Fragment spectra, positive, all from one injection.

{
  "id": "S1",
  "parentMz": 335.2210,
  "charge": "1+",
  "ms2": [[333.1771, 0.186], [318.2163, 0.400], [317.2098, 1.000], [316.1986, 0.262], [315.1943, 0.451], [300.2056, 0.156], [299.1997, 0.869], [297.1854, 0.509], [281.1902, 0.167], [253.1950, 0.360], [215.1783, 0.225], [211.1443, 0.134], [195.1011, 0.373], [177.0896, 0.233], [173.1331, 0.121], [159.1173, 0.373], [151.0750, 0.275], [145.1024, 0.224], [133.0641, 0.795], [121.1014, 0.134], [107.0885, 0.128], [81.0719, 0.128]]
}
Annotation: Ion formula C20H31O4+; adduct and structure open. It comes off at 3.2 min.
Annotated peaks: 317.2098 C20H29O3+ (H2O lost); 299.1997 C20H27O2+ (2 H2O lost); 281.1902 C20H25O+ (3 H2O lost); 253.1950 C19H25+ (CH6O4 lost); 215.1783 C16H23+; 195.1011 C11H15O3+; 173.1331 C13H17+; 159.1173 C12H15+; 151.0750 C9H11O2+; 145.1024 C11H13+; 133.0641 C9H9O+; 121.1014 C9H13+

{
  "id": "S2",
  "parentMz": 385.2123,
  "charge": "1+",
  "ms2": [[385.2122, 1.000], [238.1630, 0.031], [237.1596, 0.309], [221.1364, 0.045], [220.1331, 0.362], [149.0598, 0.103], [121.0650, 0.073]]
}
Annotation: Ion formula C22H29N2O4+; adduct and structure open. It comes off at 3.2 min.
Annotated peaks: 385.2122 C22H29N2O4+ precursor; 237.1596 C13H21N2O2+; 220.1331 C13H18NO2+; 149.0598 C9H9O2+; 121.0650 C8H9O+

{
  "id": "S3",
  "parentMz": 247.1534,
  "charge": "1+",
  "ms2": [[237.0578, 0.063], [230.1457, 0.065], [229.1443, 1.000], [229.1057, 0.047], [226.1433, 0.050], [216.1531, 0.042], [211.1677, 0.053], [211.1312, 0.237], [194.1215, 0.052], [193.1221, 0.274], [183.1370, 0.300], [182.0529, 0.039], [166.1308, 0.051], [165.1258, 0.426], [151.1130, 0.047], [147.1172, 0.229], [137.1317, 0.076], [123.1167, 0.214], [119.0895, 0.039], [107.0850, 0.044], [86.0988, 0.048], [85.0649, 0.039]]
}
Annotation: Ion C12H23O5+, likely [M+H]+ of C12H22O5; structure open. It comes off at 3.3 min.
Structure candidates for C12H22O5 [M+H]+, most likely first: 3-hydroxydodecanedioic acid, O=C(O)CCCCCCCCC(O)CC(=O)O 0.30; 6-hydroxydodecanedioic acid, O=C(O)CCCCCC(O)CCCCC(=O)O 0.05; 5-hydroxydodecanedioic acid, O=C(O)CCCCCCC(O)CCCC(=O)O 0.05; 4-hydroxydodecanedioic acid, O=C(O)CCCCCCCC(O)CCC(=O)O (in silico) 0.05; not listed 0.55
Annotated peaks: 229.1443 C12H21O4+ (H2O lost); 193.1221 C12H17O2+ (3 H2O lost); 183.1370 C11H19O2+ (CH2O2 + H2O lost); 151.1130 C10H15O+ (C2H8O4 lost); 147.1172 C11H15+; 137.1317 C10H17+; 123.1167 C9H15+; 107.0850 C8H11+

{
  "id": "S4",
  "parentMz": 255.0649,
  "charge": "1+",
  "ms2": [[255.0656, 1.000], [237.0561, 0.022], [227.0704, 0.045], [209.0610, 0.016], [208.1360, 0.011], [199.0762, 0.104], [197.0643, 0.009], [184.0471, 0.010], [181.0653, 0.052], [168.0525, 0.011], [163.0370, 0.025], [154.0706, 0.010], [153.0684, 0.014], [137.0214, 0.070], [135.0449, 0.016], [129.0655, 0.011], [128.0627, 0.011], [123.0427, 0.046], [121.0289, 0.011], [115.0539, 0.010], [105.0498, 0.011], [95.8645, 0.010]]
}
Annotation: Ion formula C15H11O4+; adduct and structure open. It comes off at 3.3 min.
Structure candidates for C15H10O4 [M+H]+, most likely first: Hispidol, O=C1C(=Cc2ccc(O)cc2)Oc2cc(O)ccc21 0.25; 8,4'-Dihydroxyisoflavone, O=c1c(-c2ccc(O)cc2)coc2c(O)cccc12 0.03; not listed 0.72
Annotated peaks: 255.0656 C15H11O4+ precursor; 237.0561 C15H9O3+ (H2O lost); 227.0704 C14H11O3+ (CO lost); 209.0610 C14H9O2+ (CH2O2 lost); 199.0762 C13H11O2+ (C2O2 lost); 181.0653 C13H9O+ (C2H2O3 lost); 135.0449 C8H7O2+; 128.0627 C10H8+•; 121.0289 C7H5O2+; 115.0539 C9H7+

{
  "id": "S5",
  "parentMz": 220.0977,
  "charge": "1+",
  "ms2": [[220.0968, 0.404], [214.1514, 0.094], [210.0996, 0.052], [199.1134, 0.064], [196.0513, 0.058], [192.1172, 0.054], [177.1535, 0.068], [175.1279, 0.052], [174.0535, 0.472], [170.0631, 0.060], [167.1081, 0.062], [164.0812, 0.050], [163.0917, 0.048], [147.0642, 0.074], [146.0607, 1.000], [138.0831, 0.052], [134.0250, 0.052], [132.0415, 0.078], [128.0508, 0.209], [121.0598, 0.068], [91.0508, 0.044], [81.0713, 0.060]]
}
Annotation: Ion formula C12H14NO3+; adduct and structure open. It comes off at 3.4 min.
Annotated peaks: 220.0968 C12H14NO3+ precursor; 146.0607 C9H8NO+ (C3H6O2 lost); 134.0250 C7H4NO2+ (C5H10O lost); 128.0508 C9H6N+ (C3H8O3 lost); 81.0713 C6H9+

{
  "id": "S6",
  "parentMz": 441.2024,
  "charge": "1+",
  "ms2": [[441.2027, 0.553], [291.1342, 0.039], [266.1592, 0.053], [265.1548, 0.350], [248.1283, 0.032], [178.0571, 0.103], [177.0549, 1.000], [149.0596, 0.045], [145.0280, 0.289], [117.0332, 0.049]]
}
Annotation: Level 2: Diferuloyl putrescine | C24H28N2O6 | [M+H]+ | COc1cc(C=CC(=O)NCCCCNC(=O)C=Cc2ccc(O)c(OC)c2)ccc1O. It comes off at 3.6 min.
Annotated peaks: 441.2027 C24H29N2O6+ precursor; 291.1342 C15H19N2O4+; 265.1548 C14H21N2O3+; 248.1283 C14H18NO3+; 177.0549 C10H9O3+ feruloyl acylium; 149.0596 C9H9O2+; 145.0280 C9H5O2+; 117.0332 C8H5O+

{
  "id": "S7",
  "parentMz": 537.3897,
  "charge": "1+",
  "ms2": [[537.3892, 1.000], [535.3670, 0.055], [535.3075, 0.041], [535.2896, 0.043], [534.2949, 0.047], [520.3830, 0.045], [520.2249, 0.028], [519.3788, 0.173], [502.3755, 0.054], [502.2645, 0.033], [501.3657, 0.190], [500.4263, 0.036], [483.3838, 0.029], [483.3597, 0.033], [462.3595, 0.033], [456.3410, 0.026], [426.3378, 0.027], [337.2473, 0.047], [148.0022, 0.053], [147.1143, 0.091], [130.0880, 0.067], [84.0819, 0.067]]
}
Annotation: Ion C30H53N2O6+, likely [M+H]+ of C30H52N2O6; structure open. It comes off at 3.7 min.
Annotated peaks: 537.3892 C30H53N2O6+ precursor; 519.3788 C30H51N2O5+ (H2O lost); 502.3755 C30H50N2O4+•; 501.3657 C30H49N2O4+ (2 H2O lost); 483.3838 C27H51N2O5+ (C3H2O lost); 483.3597 C30H47N2O3+ (3 H2O lost); 462.3595 C28H48NO4+ (C2H5NO2 lost); 426.3378 C28H44NO2+; 337.2473 C19H33N2O3+; 84.0819 C5H10N+

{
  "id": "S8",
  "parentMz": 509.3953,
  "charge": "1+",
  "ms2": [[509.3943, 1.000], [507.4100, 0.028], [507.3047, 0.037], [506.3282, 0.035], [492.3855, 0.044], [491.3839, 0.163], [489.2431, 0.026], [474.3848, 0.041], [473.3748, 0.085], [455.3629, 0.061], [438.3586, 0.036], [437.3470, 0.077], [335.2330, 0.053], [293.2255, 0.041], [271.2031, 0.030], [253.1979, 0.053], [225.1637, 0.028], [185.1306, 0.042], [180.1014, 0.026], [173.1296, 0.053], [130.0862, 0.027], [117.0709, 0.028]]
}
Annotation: Ion C29H53N2O5+, likely [M+H]+ of C29H52N2O5; structure open. It comes off at 3.7 min.
Structure candidates for C29H52N2O5 [M+H]+, most likely first: CC(C(O)CC(=O)NCCCCCN)C1CCC2C3C(O)CC4CC(O)CCC4(C)C3CC(O)C12C (in silico) 0.13; not listed 0.87
Annotated peaks: 509.3943 C29H53N2O5+ precursor; 491.3839 C29H51N2O4+ (H2O lost); 474.3848 C29H50N2O3+•; 473.3748 C29H49N2O3+ (2 H2O lost); 455.3629 C29H47N2O2+ (3 H2O lost); 438.3586 C26H48NO4+ (C3H5NO lost); 335.2330 C19H31N2O3+; 271.2031 C14H27N2O3+; 225.1637 C17H21+; 180.1014 C10H14NO2+; 173.1296 C8H17N2O2+; 130.0862 C6H12NO2+; 117.0709 C9H9+

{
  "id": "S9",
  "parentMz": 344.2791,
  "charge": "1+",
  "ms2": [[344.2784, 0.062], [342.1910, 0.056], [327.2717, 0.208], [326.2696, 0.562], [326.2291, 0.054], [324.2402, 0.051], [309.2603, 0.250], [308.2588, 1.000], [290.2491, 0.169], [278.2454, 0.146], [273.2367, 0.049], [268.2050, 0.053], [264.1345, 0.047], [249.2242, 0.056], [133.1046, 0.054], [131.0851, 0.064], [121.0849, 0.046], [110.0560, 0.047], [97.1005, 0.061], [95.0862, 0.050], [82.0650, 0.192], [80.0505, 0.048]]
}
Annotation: Ion formula C19H38NO4+; adduct and structure open. It comes off at 3.8 min.
Annotated peaks: 344.2784 C19H38NO4+ precursor; 326.2696 C19H36NO3+ (H2O lost); 308.2588 C19H34NO2+ (2 H2O lost); 290.2491 C19H32NO+ (3 H2O lost); 131.0851 C10H11+; 121.0849 C5H13O3+; 97.1005 C7H13+; 95.0862 C7H11+; 82.0650 C5H8N+; 80.0505 C5H6N+

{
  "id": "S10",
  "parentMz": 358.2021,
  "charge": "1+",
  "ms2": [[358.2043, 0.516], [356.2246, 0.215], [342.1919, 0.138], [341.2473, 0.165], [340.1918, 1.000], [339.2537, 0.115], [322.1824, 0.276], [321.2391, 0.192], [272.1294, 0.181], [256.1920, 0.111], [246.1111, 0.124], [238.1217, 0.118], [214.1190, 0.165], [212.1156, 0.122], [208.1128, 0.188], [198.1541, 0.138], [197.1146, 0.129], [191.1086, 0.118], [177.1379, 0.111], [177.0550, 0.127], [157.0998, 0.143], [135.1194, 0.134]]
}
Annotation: Ion formula C21H28NO4+; adduct and structure open. It comes off at 3.8 min.
Annotated peaks: 358.2043 C21H28NO4+ precursor; 340.1918 C21H26NO3+ (H2O lost); 322.1824 C21H24NO2+ (2 H2O lost); 272.1294 C16H18NO3+ (C5H10O lost); 246.1111 C14H16NO3+; 238.1217 C16H16NO+; 208.1128 C15H14N+; 177.0550 C10H9O3+

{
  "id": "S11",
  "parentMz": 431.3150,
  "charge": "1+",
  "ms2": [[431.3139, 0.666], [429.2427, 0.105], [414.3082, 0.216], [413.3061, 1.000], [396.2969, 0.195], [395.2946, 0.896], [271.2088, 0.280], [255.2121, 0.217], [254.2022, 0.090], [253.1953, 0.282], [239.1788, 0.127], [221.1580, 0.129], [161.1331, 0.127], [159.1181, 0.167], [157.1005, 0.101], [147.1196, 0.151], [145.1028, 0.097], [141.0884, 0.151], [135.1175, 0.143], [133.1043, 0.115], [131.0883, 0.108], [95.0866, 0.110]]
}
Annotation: Ion formula C27H43O4+; adduct and structure open. It comes off at 4.2 min.
Annotated peaks: 431.3139 C27H43O4+ precursor; 413.3061 C27H41O3+ (H2O lost); 395.2946 C27H39O2+ (2 H2O lost); 255.2121 C19H27+; 253.1953 C19H25+; 239.1788 C18H23+; 161.1331 C12H17+; 159.1181 C12H15+; 157.1005 C12H13+; 135.1175 C10H15+; 95.0866 C7H11+

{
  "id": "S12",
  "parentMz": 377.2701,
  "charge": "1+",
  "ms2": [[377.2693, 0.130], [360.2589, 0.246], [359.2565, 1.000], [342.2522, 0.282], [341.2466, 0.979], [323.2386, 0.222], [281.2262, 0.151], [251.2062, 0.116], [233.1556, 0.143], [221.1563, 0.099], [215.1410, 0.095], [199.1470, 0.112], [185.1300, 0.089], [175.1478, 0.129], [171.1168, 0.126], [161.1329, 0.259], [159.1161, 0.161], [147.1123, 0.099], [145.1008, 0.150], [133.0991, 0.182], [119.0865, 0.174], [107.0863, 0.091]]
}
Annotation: Ion C23H37O4+, likely [M+H]+ of C23H36O4; structure open. It comes off at 4.2 min.
Annotated peaks: 377.2693 C23H37O4+ precursor; 359.2565 C23H35O3+ (H2O lost); 341.2466 C23H33O2+ (2 H2O lost); 323.2386 C23H31O+ (3 H2O lost); 281.2262 C21H29+ (C2H8O4 lost); 233.1556 C15H21O2+; 199.1470 C15H19+; 175.1478 C13H19+; 171.1168 C13H15+; 161.1329 C12H17+; 159.1161 C12H15+; 145.1008 C11H13+; 119.0865 C9H11+; 107.0863 C8H11+

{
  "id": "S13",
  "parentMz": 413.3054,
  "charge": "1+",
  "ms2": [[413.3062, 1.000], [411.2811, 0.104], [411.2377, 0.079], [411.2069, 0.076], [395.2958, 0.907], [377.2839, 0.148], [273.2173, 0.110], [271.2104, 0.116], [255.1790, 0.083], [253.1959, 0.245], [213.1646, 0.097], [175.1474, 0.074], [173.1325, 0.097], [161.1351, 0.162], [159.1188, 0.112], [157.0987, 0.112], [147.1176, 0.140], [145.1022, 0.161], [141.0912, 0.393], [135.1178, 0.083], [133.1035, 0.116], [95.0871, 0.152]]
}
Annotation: Ion formula C27H41O3+; adduct and structure open. Likely class: Steroids and steroid derivatives. It comes off at 4.2 min.
Annotated peaks: 413.3062 C27H41O3+ precursor; 395.2958 C27H39O2+ (H2O lost); 377.2839 C27H37O+ (2 H2O lost); 253.1959 C19H25+; 213.1646 C16H21+; 175.1474 C13H19+; 173.1325 C13H17+; 147.1176 C11H15+; 145.1022 C11H13+; 141.0912 C8H13O2+; 135.1178 C10H15+

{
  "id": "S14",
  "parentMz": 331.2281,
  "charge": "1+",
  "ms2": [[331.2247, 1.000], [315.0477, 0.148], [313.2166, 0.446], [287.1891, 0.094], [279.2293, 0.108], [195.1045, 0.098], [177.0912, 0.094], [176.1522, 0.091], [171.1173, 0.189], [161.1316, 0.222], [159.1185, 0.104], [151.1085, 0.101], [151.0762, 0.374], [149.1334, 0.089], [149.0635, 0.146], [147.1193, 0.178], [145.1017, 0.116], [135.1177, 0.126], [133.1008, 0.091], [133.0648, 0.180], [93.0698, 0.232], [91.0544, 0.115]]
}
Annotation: Ion formula C21H31O3+; adduct and structure open. It comes off at 4.2 min.
Annotated peaks: 331.2247 C21H31O3+ precursor; 313.2166 C21H29O2+ (H2O lost); 177.0912 C11H13O2+; 171.1173 C13H15+; 161.1316 C12H17+; 151.0762 C9H11O2+; 149.1334 C11H17+; 145.1017 C11H13+; 135.1177 C10H15+; 133.1008 C10H13+; 133.0648 C9H9O+; 93.0698 C7H9+; 91.0544 C7H7+

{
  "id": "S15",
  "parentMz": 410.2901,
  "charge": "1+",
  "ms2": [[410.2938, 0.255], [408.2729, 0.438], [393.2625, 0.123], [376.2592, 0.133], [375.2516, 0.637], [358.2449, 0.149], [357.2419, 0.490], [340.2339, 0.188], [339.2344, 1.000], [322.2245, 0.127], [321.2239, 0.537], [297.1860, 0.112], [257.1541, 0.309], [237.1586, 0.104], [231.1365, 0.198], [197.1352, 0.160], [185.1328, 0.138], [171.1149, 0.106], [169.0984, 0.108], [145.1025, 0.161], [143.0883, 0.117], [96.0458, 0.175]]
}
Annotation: Ion formula C23H40NO5+; adduct and structure open. It comes off at 4.3 min.
Structure candidates for C23H36O5 [M+NH4]+, most likely first: CC(CCC(=O)O)C1CCC2C3C(O)CC4CC(O)CCC4(C)C3CC3OC312 0.04; CC12CCC(=O)CC1CC(O)C1C2CC(O)C2(C)C(CCCC(=O)O)CCC12 0.04; CC(CCC(=O)O)C1CCC2C3C(O)C=C4CC(O)CCC4C3CC(O)C12C 0.04; not listed 0.88
Annotated peaks: 410.2938 C23H40NO5+ precursor; 393.2625 C23H37O5+ (NH3 lost); 376.2592 C23H36O4+•; 375.2516 C23H35O4+ (H2O + NH3 lost); 357.2419 C23H33O3+ (2 H2O + NH3 lost); 339.2344 C23H31O2+ (H9NO3 lost); 321.2239 C23H29O+ (H11NO4 lost); 297.1860 C20H25O2+; 185.1328 C14H17+; 145.1025 C11H13+

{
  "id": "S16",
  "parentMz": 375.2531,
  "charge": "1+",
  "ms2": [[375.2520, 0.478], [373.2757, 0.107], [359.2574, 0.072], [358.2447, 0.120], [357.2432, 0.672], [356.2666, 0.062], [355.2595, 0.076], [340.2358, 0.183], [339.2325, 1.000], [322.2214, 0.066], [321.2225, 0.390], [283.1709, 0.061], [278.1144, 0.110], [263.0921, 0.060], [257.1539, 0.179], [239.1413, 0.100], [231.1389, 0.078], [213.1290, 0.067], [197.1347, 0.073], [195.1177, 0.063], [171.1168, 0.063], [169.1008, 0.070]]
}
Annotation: Ion formula C23H35O4+; adduct and structure open. It comes off at 4.3 min.
Structure candidates for C23H34O4 [M+H]+, most likely first: Digitoxigenin, CC12CCC(O)CC1CCC1C2CCC2(C)C(C3=CC(=O)OC3)CCC12O 0.05; CC12CCC(O)CC1CCC1C2CC(O)C2(C)C(C3=CC(=O)OC3)CCC12 0.04; CC12CCC(O)CC1CCC1(O)C2CCC2(C)C(C3=CC(=O)OC3)CCC21 0.04; CC(CC(=O)O)C1CCC2C3C(=O)CC4CC(=O)CCC4(C)C3CCC12C 0.04; Calcitroate, C=C1C(=CC=C2CCCC3(C)C2CCC3C(C)CC(=O)O)CC(O)CC1O 0.04; not listed 0.79
Annotated peaks: 375.2520 C23H35O4+ precursor; 357.2432 C23H33O3+ (H2O lost); 339.2325 C23H31O2+ (2 H2O lost); 321.2225 C23H29O+ (3 H2O lost); 257.1539 C17H21O2+; 231.1389 C15H19O2+; 213.1290 C15H17O+; 195.1177 C15H15+; 171.1168 C13H15+; 169.1008 C13H13+

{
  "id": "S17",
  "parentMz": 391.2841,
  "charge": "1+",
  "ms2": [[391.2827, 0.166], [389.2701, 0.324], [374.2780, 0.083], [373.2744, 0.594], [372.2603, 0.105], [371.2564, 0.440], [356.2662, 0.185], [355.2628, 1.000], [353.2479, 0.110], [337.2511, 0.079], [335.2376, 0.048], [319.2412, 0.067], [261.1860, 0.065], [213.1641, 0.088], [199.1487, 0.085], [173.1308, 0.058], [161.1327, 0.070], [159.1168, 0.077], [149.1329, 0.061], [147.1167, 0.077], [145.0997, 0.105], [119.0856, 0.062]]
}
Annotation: Ion formula C24H39O4+; adduct and structure open. It comes off at 4.4 min.
Annotated peaks: 391.2827 C24H39O4+ precursor; 373.2744 C24H37O3+ (H2O lost); 355.2628 C24H35O2+ (2 H2O lost); 337.2511 C24H33O+ (3 H2O lost); 319.2412 C24H31+ (H8O4 lost); 261.1860 C17H25O2+; 213.1641 C16H21+; 199.1487 C15H19+; 161.1327 C12H17+; 159.1168 C12H15+; 149.1329 C11H17+; 147.1167 C11H15+; 119.0856 C9H11+

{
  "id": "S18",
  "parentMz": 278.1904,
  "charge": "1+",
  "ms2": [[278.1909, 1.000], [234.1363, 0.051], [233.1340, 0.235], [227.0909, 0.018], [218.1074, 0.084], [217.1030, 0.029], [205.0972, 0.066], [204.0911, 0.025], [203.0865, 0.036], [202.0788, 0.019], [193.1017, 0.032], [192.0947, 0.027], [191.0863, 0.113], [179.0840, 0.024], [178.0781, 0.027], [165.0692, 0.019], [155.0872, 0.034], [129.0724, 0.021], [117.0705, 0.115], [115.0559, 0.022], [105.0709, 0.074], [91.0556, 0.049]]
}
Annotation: Ion formula C20H24N+; adduct and structure open. It comes off at 4.4 min.
Annotated peaks: 278.1909 C20H24N+ precursor; 233.1340 C18H17+ (C2H7N lost); 193.1017 C15H13+ (C5H11N lost); 192.0947 C15H12+•; 191.0863 C15H11+ (C5H13N lost); 178.0781 C14H10+•; 165.0692 C13H9+; 117.0705 C9H9+; 105.0709 C8H9+; 91.0556 C7H7+

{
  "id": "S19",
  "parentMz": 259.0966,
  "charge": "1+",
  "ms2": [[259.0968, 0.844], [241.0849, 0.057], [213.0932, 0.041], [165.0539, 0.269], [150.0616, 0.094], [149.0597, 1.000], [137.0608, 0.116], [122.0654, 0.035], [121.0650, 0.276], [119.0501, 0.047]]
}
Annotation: [M+H]+ of C15H14O4: O-Desmethylangolensin, CC(C(=O)c1ccc(O)cc1O)c1ccc(O)cc1. Likely class: Stilbenes. It comes off at 4.4 min.
Structure candidates for C15H14O4 [M+H]+, most likely first: O-Desmethylangolensin, CC(C(=O)c1ccc(O)cc1O)c1ccc(O)cc1 0.97; not listed 0.03
Annotated peaks: 259.0968 C15H15O4+ precursor; 241.0849 C15H13O3+ (H2O lost); 165.0539 C9H9O3+ (C6H6O lost); 149.0597 C9H9O2+; 137.0608 C8H9O2+; 121.0650 C8H9O+; 119.0501 C8H7O+

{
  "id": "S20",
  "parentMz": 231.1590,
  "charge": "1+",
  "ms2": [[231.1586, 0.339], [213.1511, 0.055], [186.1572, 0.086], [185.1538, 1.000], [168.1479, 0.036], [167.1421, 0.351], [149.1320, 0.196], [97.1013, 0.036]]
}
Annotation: Ion C12H23O4+, likely [M+H]+ of C12H22O4; structure open. It comes off at 4.4 min.
Annotated peaks: 231.1586 C12H23O4+ precursor; 185.1538 C11H21O2+ (CH2O2 lost); 167.1421 C11H19O+ (CH2O2 + H2O lost); 149.1320 C11H17+ (CH6O4 lost)

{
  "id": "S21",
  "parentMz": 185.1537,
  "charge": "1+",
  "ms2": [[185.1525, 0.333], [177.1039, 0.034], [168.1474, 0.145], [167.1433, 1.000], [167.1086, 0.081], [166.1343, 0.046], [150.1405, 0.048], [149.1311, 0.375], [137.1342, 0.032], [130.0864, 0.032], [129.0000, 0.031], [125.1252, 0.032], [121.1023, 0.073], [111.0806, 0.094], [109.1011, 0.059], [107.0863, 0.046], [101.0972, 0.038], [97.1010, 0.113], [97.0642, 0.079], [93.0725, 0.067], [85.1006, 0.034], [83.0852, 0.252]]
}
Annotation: Ion formula C11H21O2+; adduct and structure open. Co-elutes with S20, which gives this ion as a fragment: possibly formed in the source. It comes off at 4.5 min.
Annotated peaks: 185.1525 C11H21O2+ precursor; 167.1433 C11H19O+ (H2O lost); 121.1023 C9H13+ (C2H8O2 lost); 111.0806 C7H11O+ (C4H10O lost); 109.1011 C8H13+ (C3H8O2 lost); 107.0863 C8H11+ (C3H10O2 lost); 97.1010 C7H13+ (C4H8O2 lost); 97.0642 C6H9O+ (C5H12O lost); 83.0852 C6H11+

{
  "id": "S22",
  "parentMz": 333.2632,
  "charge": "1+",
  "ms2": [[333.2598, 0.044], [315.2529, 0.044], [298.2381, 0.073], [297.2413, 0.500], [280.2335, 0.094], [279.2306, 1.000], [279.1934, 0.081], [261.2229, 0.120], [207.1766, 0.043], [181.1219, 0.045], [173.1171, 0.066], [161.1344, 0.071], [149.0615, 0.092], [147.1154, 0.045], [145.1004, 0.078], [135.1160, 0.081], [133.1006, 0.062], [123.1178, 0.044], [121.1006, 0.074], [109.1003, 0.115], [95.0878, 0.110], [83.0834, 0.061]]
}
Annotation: Ion C18H37O5+, likely [M+H]+ of C18H36O5; structure open. It comes off at 4.5 min.
Annotated peaks: 315.2529 C18H35O4+ (H2O lost); 297.2413 C18H33O3+ (2 H2O lost); 279.2306 C18H31O2+ (3 H2O lost); 261.2229 C18H29O+ (H8O4 lost); 181.1219 C11H17O2+; 173.1171 C9H17O3+; 145.1004 C11H13+; 135.1160 C10H15+; 133.1006 C10H13+; 123.1178 C9H15+; 121.1006 C9H13+; 109.1003 C8H13+

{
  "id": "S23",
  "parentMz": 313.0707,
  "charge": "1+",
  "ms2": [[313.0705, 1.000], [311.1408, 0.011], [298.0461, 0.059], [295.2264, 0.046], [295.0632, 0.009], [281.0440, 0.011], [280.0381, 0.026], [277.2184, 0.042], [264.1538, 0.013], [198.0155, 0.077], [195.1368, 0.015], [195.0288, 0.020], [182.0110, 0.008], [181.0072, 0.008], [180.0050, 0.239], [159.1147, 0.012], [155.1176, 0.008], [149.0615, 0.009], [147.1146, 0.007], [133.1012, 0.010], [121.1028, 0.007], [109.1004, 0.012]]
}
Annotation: Ion C17H13O6+, likely [M+H]+ of C17H12O6; structure open. It comes off at 4.5 min.
Structure candidates for C17H12O6 [M+H]+, most likely first: Betavulgarin, COc1c2c(cc3occ(-c4ccccc4O)c(=O)c13)OCO2 0.49; not listed 0.51
Annotated peaks: 313.0705 C17H13O6+ precursor; 298.0461 C16H10O6+•; 198.0155 C8H6O6+•; 195.0288 C9H7O5+

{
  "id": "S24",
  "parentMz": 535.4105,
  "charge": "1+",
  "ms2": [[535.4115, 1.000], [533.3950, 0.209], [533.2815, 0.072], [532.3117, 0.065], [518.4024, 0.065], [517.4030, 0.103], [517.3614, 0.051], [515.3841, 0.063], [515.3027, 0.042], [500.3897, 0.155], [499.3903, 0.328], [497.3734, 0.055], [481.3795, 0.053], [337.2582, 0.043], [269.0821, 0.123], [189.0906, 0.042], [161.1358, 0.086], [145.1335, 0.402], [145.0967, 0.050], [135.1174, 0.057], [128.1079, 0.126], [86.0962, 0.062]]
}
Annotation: Ion C31H55N2O5+, likely [M+H]+ of C31H54N2O5; structure open. Likely class: Steroids and steroid derivatives. It comes off at 4.6 min.
Structure candidates for C31H54N2O5 [M+H]+, most likely first: CC(=O)NCCCCCNC(=O)CCC(C)C1CCC2C3C(O)C(O)C4CC(O)CCC4(C)C3CCC12C (in silico) 0.20; not listed 0.80
Annotated peaks: 535.4115 C31H55N2O5+ precursor; 517.4030 C31H53N2O4+ (H2O lost); 499.3903 C31H51N2O3+ (2 H2O lost); 481.3795 C31H49N2O2+ (3 H2O lost); 189.0906 C12H13O2+; 145.1335 C7H17N2O+; 145.0967 C6H13N2O2+; 135.1174 C10H15+; 128.1079 C7H14NO+; 86.0962 C5H12N+

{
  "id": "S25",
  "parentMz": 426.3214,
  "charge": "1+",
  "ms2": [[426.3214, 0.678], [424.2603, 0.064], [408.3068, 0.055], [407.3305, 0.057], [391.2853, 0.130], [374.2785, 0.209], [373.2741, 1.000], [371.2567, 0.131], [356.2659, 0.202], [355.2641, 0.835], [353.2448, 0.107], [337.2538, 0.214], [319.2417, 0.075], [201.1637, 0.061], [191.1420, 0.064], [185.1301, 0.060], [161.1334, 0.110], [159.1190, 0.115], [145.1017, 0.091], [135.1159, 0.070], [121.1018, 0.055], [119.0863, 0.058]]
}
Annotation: Formula C24H40O5, ion [M+NH4]+. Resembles cholic acid (C12CC(O)CCC1(C)C1CC(O)C3(C)C(C(C)CCC(=O)O)CCC3C1C(O)C2) but not peak for peak; possibly an isomer. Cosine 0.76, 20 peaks. It comes off at 4.7 min.
Annotated peaks: 426.3214 C24H44NO5+ precursor; 391.2853 C24H39O4+ (H2O + NH3 lost); 373.2741 C24H37O3+ (2 H2O + NH3 lost); 355.2641 C24H35O2+ (H9NO3 lost); 337.2538 C24H33O+ (H11NO4 lost); 161.1334 C12H17+; 145.1017 C11H13+; 135.1159 C10H15+; 121.1018 C9H13+; 119.0863 C9H11+

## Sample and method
Organism or sample type: Mus musculus
Mass spectrometer: maXis
Sample metadata: material: cecum; treatment: saline, Streptococcus
Title: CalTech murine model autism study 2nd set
